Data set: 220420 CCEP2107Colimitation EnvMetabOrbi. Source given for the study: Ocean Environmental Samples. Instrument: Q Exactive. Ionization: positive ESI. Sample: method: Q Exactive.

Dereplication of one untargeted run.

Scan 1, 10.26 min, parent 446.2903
81.070 615 C6H9+
91.054 719 C7H7+
93.070 604 C7H9+
105.070 693 C8H9+
107.086 452 C8H11+
119.016 493
119.086 614 C9H11+
131.086 742 C10H11+
133.101 576 C10H13+
141.091 520 C8H13O2+
145.101 999 C11H13+
169.101 465 C13H13+
169.123 463 C10H17O2+
211.149 550 C16H19+
Call: Composition C26H40NO5+; not identified further.

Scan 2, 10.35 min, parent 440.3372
81.070 745 C6H9+
86.060 619
93.070 659 C7H9+
95.086 776 C7H11+
99.044 687 C5H7O2+
105.070 587 C8H9+
107.086 821 C8H11+
109.101 999 C8H13+
119.086 691 C9H11+
121.101 678 C9H13+
133.101 720 C10H13+
145.101 677 C11H13+
147.117 539 C11H15+
159.117 596 C12H15+
Call: Composition C25H46NO5+; not identified further.

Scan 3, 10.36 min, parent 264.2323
81.070 88 C6H9+
95.086 118 C7H11+
107.086 37 C8H11+
109.101 130 C8H13+
121.101 52 C9H13+
123.117 84 C9H15+
128.107 40 C7H14NO+
135.117 86 C10H15+
137.133 66 C10H17+
140.107 71 C8H14NO+
149.133 145 C11H17+
204.148 47
205.195 260 C15H25+ loss of C2H5NO
264.232 999 precursor
Call: C17H30NO+; most likely C17H29NO as [M+H]+. No structure assigned. Likely class: Prenol lipids.
Candidates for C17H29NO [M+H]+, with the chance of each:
- 35% N-[(2E,6E)-3,7,11-trimethyldodeca-2,6,10-trienyl]acetamide, CC(=O)NCC=C(C)CCC=C(C)CCC=C(C)C
- 65% other
